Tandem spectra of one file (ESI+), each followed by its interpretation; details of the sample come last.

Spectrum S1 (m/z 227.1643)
67.0551 0.06 C5H7+ (loss of C8H16O3)
68.9980 0.06 C3HO2+ (loss of C10H22O)
69.0343 0.07 C4H5O+ (loss of C9H18O2)
69.0708 0.10 C5H9+ (loss of C8H14O3)
71.0500 0.19 C4H7O+ (loss of C9H16O2)
81.0706 0.11 C6H9+ (loss of C7H14O3)
85.0655 0.06 C5H9O+ (loss of C8H14O2)
91.0547 0.06 C7H7+ (loss of C6H16O3)
93.0705 0.19 C7H9+ (loss of C6H14O3)
95.0497 1.00 C6H7O+ (loss of C7H16O2)
95.0862 0.10 C7H11+ (loss of C6H12O3)
97.0654 0.31 C6H9O+ (loss of C7H14O2)
99.0446 0.20 C5H7O2+ (loss of C8H16O)
99.0809 0.19 C6H11O+ (loss of C7H12O2)
105.0704 0.08 C8H9+ (loss of C5H14O3)
107.0858 0.16 C8H11+ (loss of C5H12O3)
109.0651 0.20 C7H9O+ (loss of C6H14O2)
109.1015 0.07 C8H13+ (loss of C5H10O3)
111.0809 0.06 C7H11O+ (loss of C6H12O2)
115.0757 0.40 C6H11O2+ (loss of C7H12O)
119.0858 0.06 C9H11+ (loss of C4H12O3)
121.1015 0.16 C9H13+ (loss of C4H10O3)
125.0963 0.07 C8H13O+ (loss of C5H10O2)
127.0753 0.08 C7H11O2+ (loss of C6H12O)
133.1013 0.35 C10H13+ (loss of C3H10O3)
139.1119 0.08 C9H15O+ (loss of C4H8O2)
147.1168 0.08 C11H15+ (loss of C2H8O3)
149.1321 0.09 C11H17+ (loss of C2H6O3)
153.0910 0.34 C9H13O2+ (loss of C4H10O)
171.1020 0.07 C9H15O3+ (loss of C4H8)
173.1328 0.18 C13H17+ (loss of 3 H2O)
181.0499 0.07
191.1432 0.13 C13H19O+ (loss of 2 H2O)
209.0816 0.08
209.1538 0.16 C13H21O2+ (loss of H2O)
227.1640 0.40 precursor
Which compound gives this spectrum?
Composition C13H23O3+; not identified further. (p = 1.00). Energy setting: 27.5.

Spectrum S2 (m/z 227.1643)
55.0551 0.09 C4H7+ (loss of C9H16O3)
69.0707 0.12 C5H9+ (loss of C8H14O3)
71.0499 0.26 C4H7O+ (loss of C9H16O2)
81.0705 0.17 C6H9+ (loss of C7H14O3)
85.0654 0.09 C5H9O+ (loss of C8H14O2)
93.0705 0.24 C7H9+ (loss of C6H14O3)
95.0497 1.00 C6H7O+ (loss of C7H16O2)
95.0861 0.18 C7H11+ (loss of C6H12O3)
97.0654 0.22 C6H9O+ (loss of C7H14O2)
99.0446 0.15 C5H7O2+ (loss of C8H16O)
99.0809 0.33 C6H11O+ (loss of C7H12O2)
105.0703 0.14 C8H9+ (loss of C5H14O3)
107.0860 0.24 C8H11+ (loss of C5H12O3)
109.0652 0.25 C7H9O+ (loss of C6H14O2)
109.1016 0.12 C8H13+ (loss of C5H10O3)
111.0811 0.08 C7H11O+ (loss of C6H12O2)
115.0757 0.17
119.0861 0.11 C9H11+ (loss of C4H12O3)
121.1014 0.28 C9H13+ (loss of C4H10O3)
123.1172 0.08 C9H15+ (loss of C4H8O3)
125.0964 0.11 C8H13O+ (loss of C5H10O2)
127.0755 0.23 C7H11O2+ (loss of C6H12O)
131.0859 0.09
133.1013 0.46 C10H13+ (loss of C3H10O3)
135.1169 0.08 C10H15+ (loss of C3H8O3)
139.1119 0.16
147.1169 0.15 C11H15+ (loss of C2H8O3)
149.1324 0.15 C11H17+ (loss of C2H6O3)
151.1117 0.08 C10H15O+ (loss of C3H8O2)
153.0911 0.39 C9H13O2+ (loss of C4H10O)
163.1486 0.09 C12H19+ (loss of CH2O2 + H2O)
171.1016 0.16 C9H15O3+ (loss of C4H8)
173.1327 0.24
191.1430 0.20 C13H19O+ (loss of 2 H2O)
209.1535 0.24 C13H21O2+ (loss of H2O)
227.1640 0.73 precursor
Identity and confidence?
Level 3: related to the [M+H]+ ion of Walleminone, C=C1CC(O)C(O)C(C)C(=O)CC2C1CC2(C)C, with -C2H2 (-26.0157 Da). 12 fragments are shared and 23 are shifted. Likely C13H22O3, observed as [M+H]+. Treat the relationship as a lead only. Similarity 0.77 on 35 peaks. Energy setting: 27.5.

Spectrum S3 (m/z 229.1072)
53.0395 0.11 C4H5+ (loss of C7H12O5)
55.0551 0.30 C4H7+ (loss of C7H10O5)
56.9657 0.11
57.0344 0.41 C3H5O+ (loss of C8H12O4)
67.0551 0.11 C5H7+ (loss of C6H10O5)
69.0343 1.00 C4H5O+ (loss of C7H12O4)
69.0707 0.12 C5H9+ (loss of C6H8O5)
70.0658 0.08
71.0134 0.07 C3H3O2+ (loss of C8H14O3)
71.0499 0.29 C4H7O+ (loss of C7H10O4)
73.0292 0.14 C3H5O2+ (loss of C8H12O3)
79.0551 0.09 C6H7+ (loss of C5H10O5)
81.0342 0.35 C5H5O+ (loss of C6H12O4)
81.0706 0.12 C6H9+ (loss of C5H8O5)
83.0499 0.17 C5H7O+ (loss of C6H10O4)
85.0291 0.59 C4H5O2+ (loss of C7H12O3)
85.0655 0.39 C5H9O+ (loss of C6H8O4)
91.0548 0.09 C7H7+ (loss of C4H10O5)
93.0704 0.14 C7H9+ (loss of C4H8O5)
95.0497 0.09 C6H7O+ (loss of C5H10O4)
97.0289 0.32 C5H5O2+ (loss of C6H12O3)
97.0654 0.08 C6H9O+ (loss of C5H8O4)
99.0446 0.22 C5H7O2+ (loss of C6H10O3)
109.0288 0.10 C6H5O2+ (loss of C5H12O3)
109.0654 0.09 C7H9O+ (loss of C4H8O4)
111.0444 0.09 C6H7O2+ (loss of C5H10O3)
121.0651 0.08 C8H9O+ (loss of C3H8O4)
127.0392 0.54 C6H7O3+ (loss of C5H10O2)
129.0549 0.15 C6H9O3+ (loss of C5H8O2)
142.0864 0.08
145.0497 0.11 C6H9O4+ (loss of C5H8O)
187.0469 0.08
189.0073 0.14
205.0573 0.08
207.0177 0.17
229.1063 0.08 precursor
What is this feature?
Composition C11H17O5+; not identified further. (p = 0.99). Energy setting: 27.5.

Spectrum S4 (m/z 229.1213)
79.0549 0.06 C6H7+ (loss of C9H10O2)
105.0703 1.00 C8H9+ (loss of C7H8O2)
137.0598 0.07 C8H9O2+ (loss of C7H8)
151.0754 0.26 C9H11O2+ (loss of C6H6)
229.1223 0.18 precursor
What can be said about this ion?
C15H17O2+; most likely C15H16O2 as [M+H]+. No structure assigned. (p = 0.99). Energy setting: 27.5.
Candidates for C15H16O2 [M+H]+, with the chance of each: COc1cc(O)cc(CCc2ccccc2)c1 9%; Stilbostemin b, Cc1c(O)cc(CCc2ccccc2)cc1O 5%; none of these 86%

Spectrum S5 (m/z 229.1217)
79.0549 0.06 C6H7+ (loss of C9H10O2)
105.0703 1.00 C8H9+ (loss of C7H8O2)
137.0598 0.07 C8H9O2+ (loss of C7H8)
151.0754 0.26 C9H11O2+ (loss of C6H6)
229.1224 0.16 precursor
What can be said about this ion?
C15H17O2+; most likely C15H16O2 as [M+H]+. No structure assigned. Likely class: Stilbenes. (p = 0.99). Energy setting: 27.5.
Candidates for C15H16O2 [M+H]+, with the chance of each: COc1cc(O)cc(CCc2ccccc2)c1 9%; Stilbostemin b, Cc1c(O)cc(CCc2ccccc2)cc1O 5%; none of these 86%

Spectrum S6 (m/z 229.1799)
55.0551 0.08 C4H7+ (loss of C9H18O3)
67.0551 0.12 C5H7+ (loss of C8H18O3)
69.0708 0.04 C5H9+ (loss of C8H16O3)
71.0499 0.08 C4H7O+ (loss of C9H18O2)
81.0706 0.08 C6H9+ (loss of C7H16O3)
83.0862 0.07 C6H11+ (loss of C7H14O3)
93.0705 0.08 C7H9+ (loss of C6H16O3)
95.0497 0.15 C6H7O+ (loss of C7H18O2)
95.0861 0.27 C7H11+ (loss of C6H14O3)
97.0653 0.05 C6H9O+ (loss of C7H16O2)
99.0446 0.11 C5H7O2+ (loss of C8H18O)
99.0809 1.00 C6H11O+ (loss of C7H14O2)
107.0859 0.07 C8H11+ (loss of C5H14O3)
109.1015 0.48 C8H13+ (loss of C5H12O3)
119.0856 0.05 C9H11+ (loss of C4H14O3)
135.1168 0.10 C10H15+ (loss of C3H10O3)
137.0961 0.16
151.0386 0.04
155.1066 0.21 C9H15O2+ (loss of C4H10O)
175.1482 0.07 C13H19+ (loss of 3 H2O)
193.1588 0.09 C13H21O+ (loss of 2 H2O)
211.1692 0.28 C13H23O2+ (loss of H2O)
229.1801 0.05 precursor
Annotation?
C13H25O3+; most likely C13H24O3 as [M+H]+. No structure assigned. (p = 0.97). Energy setting: 27.5.

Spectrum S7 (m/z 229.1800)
55.0552 0.14 C4H7+ (loss of C9H18O3)
59.0500 0.05 C3H7O+ (loss of C10H18O2)
67.0550 0.16 C5H7+ (loss of C8H18O3)
69.0706 0.11 C5H9+ (loss of C8H16O3)
71.0500 0.10 C4H7O+ (loss of C9H18O2)
79.0551 0.08 C6H7+ (loss of C7H18O3)
81.0706 0.22 C6H9+ (loss of C7H16O3)
83.0861 0.12 C6H11+ (loss of C7H14O3)
85.0654 0.05 C5H9O+ (loss of C8H16O2)
91.0549 0.08 C7H7+ (loss of C6H18O3)
93.0705 0.20 C7H9+ (loss of C6H16O3)
95.0498 0.18 C6H7O+ (loss of C7H18O2)
95.0861 0.40 C7H11+ (loss of C6H14O3)
97.0651 0.07 C6H9O+ (loss of C7H16O2)
99.0446 0.09 C5H7O2+ (loss of C8H18O)
99.0810 1.00 C6H11O+ (loss of C7H14O2)
105.0701 0.10 C8H9+ (loss of C5H16O3)
107.0860 0.27 C8H11+ (loss of C5H14O3)
109.1016 0.57 C8H13+ (loss of C5H12O3)
111.0808 0.06 C7H11O+ (loss of C6H14O2)
113.0965 0.05 C7H13O+ (loss of C6H12O2)
119.0858 0.20 C9H11+ (loss of C4H14O3)
121.1014 0.05 C9H13+ (loss of C4H12O3)
123.1170 0.05 C9H15+ (loss of C4H10O3)
127.1119 0.07 C8H15O+ (loss of C5H10O2)
133.1013 0.11 C10H13+ (loss of C3H12O3)
135.1170 0.47 C10H15+ (loss of C3H10O3)
137.0963 0.13
153.1273 0.23 C10H17O+ (loss of C3H8O2)
155.1066 0.22 C9H15O2+ (loss of C4H10O)
171.1382 0.10 C10H19O2+ (loss of C3H6O)
175.1482 0.21 C13H19+ (loss of 3 H2O)
183.0920 0.26
193.1589 0.14 C13H21O+ (loss of 2 H2O)
211.1694 0.38 C13H23O2+ (loss of H2O)
229.1803 0.05 precursor
What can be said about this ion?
C13H25O3+; most likely C13H24O3 as [M+H]+. No structure assigned. (p = 0.95). Energy setting: 27.5.

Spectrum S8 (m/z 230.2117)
57.0708 0.21 C4H9+ (loss of C9H19NO2)
171.1380 1.00 C10H19O2+ (loss of C3H9N)
212.1644 0.05
230.2115 0.27 precursor
Identity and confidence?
C13H28NO2+; most likely C13H28NO2 as [M]+. No structure assigned. Likely class: Organonitrogen compounds. (p = 0.96). Energy setting: 27.5.
Candidates for C13H28NO2 [M]+, with the chance of each: Capryloylcholine, CCCCCCCC(=O)OCC[N+](C)(C)C 50%; none of these 50%

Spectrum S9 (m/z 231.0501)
53.0395 0.09 C4H5+ (loss of C5H6O7)
55.0187 0.04 C3H3O+ (loss of C6H8O6)
57.0343 0.05 C3H5O+ (loss of C6H6O6)
68.9980 0.04 C3HO2+ (loss of C6H10O5)
69.0343 1.00 C4H5O+ (loss of C5H6O6)
71.0499 0.08 C4H7O+ (loss of C5H4O6)
81.0342 0.57 C5H5O+ (loss of C4H6O6)
85.0291 0.70 C4H5O2+ (loss of C5H6O5)
87.0083 0.28 C3H3O3+ (loss of C6H8O4)
97.0289 0.48 C5H5O2+ (loss of C4H6O5)
99.0446 0.20 C5H7O2+ (loss of C4H4O5)
105.0186 0.06 C3H5O4+ (loss of C6H6O3)
109.0288 0.25 C6H5O2+ (loss of C3H6O5)
127.0391 0.41 C6H7O3+ (loss of C3H4O4)
145.0497 0.05 C6H9O4+ (loss of C3H2O3)
231.0495 0.10 precursor
Best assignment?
Composition C9H11O7+; not identified further. (p = 0.99). Energy setting: 27.5.
Candidates, with the chance of each: O=C(O)CC(=O)OCC1OC(O)C(O)C(O)C1O as [M+H-2H2O]+ 44%; O=C1CC(=O)OC2C(O)C(O)OC(CO1)C2O as [M+H-H2O]+ 5%; none of these 51%

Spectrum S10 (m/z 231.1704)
55.0551 0.09 C4H7+ (loss of C7H16N2O3)
72.0815 1.00 C4H10N+ (loss of C7H13NO3)
86.0970 0.87 C5H12N+ (loss of C6H11NO3)
132.1021 0.06 C6H14NO2+ (loss of C5H9NO)
185.1651 0.05 C10H21N2O+ (loss of CH2O2)
231.1703 0.10 precursor
Annotation?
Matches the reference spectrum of ValylIsoleucine. Formula C11H22N2O3, ion [M+H]+, structure CCC(C)C(NC(=O)C(N)C(C)C)C(=O)O. Isomers are not excluded. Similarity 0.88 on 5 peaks. Energy setting: 27.5.

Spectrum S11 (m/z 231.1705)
55.0551 0.10 C4H7+ (loss of C7H16N2O3)
69.0343 0.04 C4H5O+ (loss of C7H18N2O2)
72.0816 1.00 C4H10N+ (loss of C7H13NO3)
86.0971 0.05 C5H12N+ (loss of C6H11NO3)
231.1701 0.05 precursor
Identity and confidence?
C11H23N2O3+; most likely C11H22N2O3 as [M+H]+. No structure assigned. Likely class: Carboxylic acids and derivatives. (p = 0.99). Energy setting: 27.5.
Candidates for C11H22N2O3 [M+H]+, with the chance of each: Valylleucine, CC(C)CC(NC(=O)C(N)C(C)C)C(=O)O 8%; ValylIsoleucine, CCC(C)C(NC(=O)C(N)C(C)C)C(=O)O 5%; none of these 87%

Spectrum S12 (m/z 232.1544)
60.0816 0.08 C3H10N+ (loss of C8H12O4)
85.0290 1.00 C4H5O2+ (loss of C7H17NO2)
173.0810 0.11 C8H13O4+ (loss of C3H9N)
232.1543 0.30 precursor
Best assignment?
Lipid CAR 4:0 (C11H22NO4, [M]+), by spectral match. Compound class: acylcarnitine. Energy setting: 27.5.

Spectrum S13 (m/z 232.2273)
57.0708 0.04 C4H9+ (loss of C9H21NO2)
70.0659 0.12
71.0863 0.03 C5H11+ (loss of C8H19NO2)
85.1017 0.02 C6H13+ (loss of C7H17NO2)
88.0763 0.17
102.0918 0.04
106.0867 0.09
188.2006 0.01 C11H26NO+ (loss of C2H4O)
214.2166 0.07 C13H28NO+ (loss of H2O)
232.2271 1.00 precursor
Identity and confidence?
Composition C13H30NO2+; not identified further. (p = 1.00). Energy setting: 27.5.

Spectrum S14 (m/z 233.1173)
67.0551 0.07 C5H7+ (loss of C9H10O3)
69.0343 0.46 C4H5O+ (loss of C10H12O2)
69.0707 0.09 C5H9+ (loss of C9H8O3)
79.0549 0.19 C6H7+ (loss of C8H10O3)
81.0706 0.07 C6H9+ (loss of C8H8O3)
91.0548 0.28 C7H7+ (loss of C7H10O3)
93.0703 0.09 C7H9+ (loss of C7H8O3)
95.0500 0.09 C6H7O+ (loss of C8H10O2)
97.0653 0.35 C6H9O+ (loss of C8H8O2)
105.0702 0.42 C8H9+ (loss of C6H8O3)
107.0859 0.06 C8H11+ (loss of C6H6O3)
117.0702 0.13 C9H9+ (loss of C5H8O3)
119.0496 0.15 C8H7O+ (loss of C6H10O2)
119.0859 0.10 C9H11+ (loss of C5H6O3)
121.0649 0.09 C8H9O+ (loss of C6H8O2)
129.0700 0.09 C10H9+ (loss of C4H8O3)
130.0777 0.07
131.0857 0.27 C10H11+ (loss of C4H6O3)
133.0651 0.08 C9H9O+ (loss of C5H8O2)
133.1013 0.09 C10H13+ (loss of C4H4O3)
137.0598 0.39 C8H9O2+ (loss of C6H8O)
143.0855 0.11 C11H11+ (loss of C3H6O3)
145.0649 0.13 C10H9O+ (loss of C4H8O2)
145.1012 0.72 C11H13+ (loss of C3H4O3)
154.0776 0.10
158.0725 0.15 C11H10O+•
159.0806 0.12 C11H11O+ (loss of C3H6O2)
159.1169 0.40 C12H15+ (loss of C2H2O3)
169.1014 0.16 C13H13+ (loss of CH2O2 + H2O)
172.0879 0.07
173.0961 0.88 C12H13O+ (loss of C2H4O2)
187.1118 0.79 C13H15O+ (loss of CH2O2)
197.0963 0.08 C14H13O+ (loss of 2 H2O)
205.1234 0.07
215.1067 1.00 C14H15O2+ (loss of H2O)
233.1172 0.68 precursor
What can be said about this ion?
Composition C14H17O3+; not identified further. (p = 1.00). Energy setting: 27.5.

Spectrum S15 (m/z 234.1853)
55.0551 0.01 C4H7+ (loss of C11H17NO)
56.0503 0.01 C3H6N+ (loss of C12H18O)
57.0707 0.01 C4H9+ (loss of C11H15NO)
67.0549 0.01 C5H7+ (loss of C10H17NO)
79.0549 0.01 C6H7+ (loss of C9H17NO)
81.0705 0.01 C6H9+ (loss of C9H15NO)
91.0548 0.01 C7H7+ (loss of C8H17NO)
93.0704 0.01 C7H9+ (loss of C8H15NO)
94.0657 0.01 C6H8N+ (loss of C9H16O)
105.0702 0.02 C8H9+ (loss of C7H15NO)
107.0861 0.01 C8H11+ (loss of C7H13NO)
117.0700 0.01 C9H9+ (loss of C6H15NO)
119.0859 0.02 C9H11+ (loss of C6H13NO)
121.0648 0.01 C8H9O+ (loss of C7H15N)
121.1015 0.01 C9H13+ (loss of C6H11NO)
126.1279 0.02 C8H16N+ (loss of C7H8O)
131.0858 0.01 C10H11+ (loss of C5H13NO)
133.0649 0.04 C9H9O+ (loss of C6H15N)
133.1010 0.01 C10H13+ (loss of C5H11NO)
135.0804 0.01 C9H11O+ (loss of C6H13N)
136.1122 0.01 C9H14N+ (loss of C6H10O)
143.0858 0.03
145.1013 0.01 C11H13+ (loss of C4H11NO)
147.0805 0.09 C10H11O+ (loss of C5H13N)
147.1168 0.01 C11H15+ (loss of C4H9NO)
157.1012 0.02 C12H13+ (loss of C3H11NO)
160.0888 0.03 C11H12O+•
161.0963 0.06 C11H13O+ (loss of C4H11N)
166.1590 0.03 C11H20N+ (loss of C4H4O)
175.1118 0.04 C12H15O+ (loss of C3H9N)
189.1274 0.04 C13H17O+ (loss of C2H7N)
191.1431 0.01 C13H19O+ (loss of C2H5N)
216.1748 0.01 C15H22N+ (loss of H2O)
217.1077 0.02
217.1587 0.16 C15H21O+ (loss of NH3)
234.1852 1.00 precursor
Best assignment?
C15H24NO+; most likely C15H23NO as [M+H]+. No structure assigned. (p = 0.75). Energy setting: 27.5.

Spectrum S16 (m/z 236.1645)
55.0187 0.01 C3H3O+ (loss of C11H19NO)
93.0702 0.01 C7H9+ (loss of C7H13NO2)
96.0813 0.01 C6H10N+ (loss of C8H12O2)
108.0812 0.01 C7H10N+ (loss of C7H12O2)
120.0808 0.01 C8H10N+ (loss of C6H12O2)
124.1123 0.02 C8H14N+ (loss of C6H8O2)
125.0601 0.01 C7H9O2+ (loss of C7H13N)
136.1122 0.01 C9H14N+ (loss of C5H8O2)
137.1201 0.01
148.1118 0.01 C10H14N+ (loss of C4H8O2)
162.1279 0.06 C11H16N+ (loss of C3H6O2)
176.1071 0.01 C11H14NO+ (loss of C3H8O)
194.1171 0.01 C11H16NO2+ (loss of C3H6)
208.1695 0.01 C13H22NO+ (loss of CO)
236.1645 1.00 precursor
Identity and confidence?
Composition C14H22NO2+; not identified further. (p = 1.00). Energy setting: 27.5.

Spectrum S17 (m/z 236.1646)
55.0187 0.01 C3H3O+ (loss of C11H19NO)
93.0702 0.01 C7H9+ (loss of C7H13NO2)
96.0813 0.01 C6H10N+ (loss of C8H12O2)
97.0651 0.01 C6H9O+ (loss of C8H13NO)
106.0655 0.01 C7H8N+ (loss of C7H14O2)
108.0812 0.01 C7H10N+ (loss of C7H12O2)
120.0811 0.01 C8H10N+ (loss of C6H12O2)
122.0968 0.01 C8H12N+ (loss of C6H10O2)
124.1122 0.01 C8H14N+ (loss of C6H8O2)
125.0601 0.01 C7H9O2+ (loss of C7H13N)
136.1121 0.01 C9H14N+ (loss of C5H8O2)
137.1202 0.01
148.1122 0.01 C10H14N+ (loss of C4H8O2)
162.1279 0.07 C11H16N+ (loss of C3H6O2)
176.1068 0.01 C11H14NO+ (loss of C3H8O)
190.1584 0.01 C13H20N+ (loss of CH2O2)
208.1697 0.01 C13H22NO+ (loss of CO)
236.1645 1.00 precursor
What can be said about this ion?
Composition C14H22NO2+; not identified further. (p = 1.00). Energy setting: 27.5.

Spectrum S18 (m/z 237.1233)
120.0810 1.00 C8H10N+ (loss of C4H7NO3)
146.0600 0.10 C9H8NO+ (loss of C3H9NO2)
166.0863 0.73 C9H12NO2+ (loss of C3H5NO)
191.1180 0.05 C11H15N2O+ (loss of CH2O2)
237.1223 0.05 precursor
What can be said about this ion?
C12H17N2O3+; most likely C12H16N2O3 as [M+H]+. No structure assigned. Likely class: Carboxylic acids and derivatives. (p = 1.00). Energy setting: 27.5.
Candidates for C12H16N2O3 [M+H]+, with the chance of each: Ala-phe, CC(N)C(=O)NC(Cc1ccccc1)C(=O)O 31%; none of these 69%

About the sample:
Species named by the depositors: Stemona japonica
MS platform: Q Exactive
Project: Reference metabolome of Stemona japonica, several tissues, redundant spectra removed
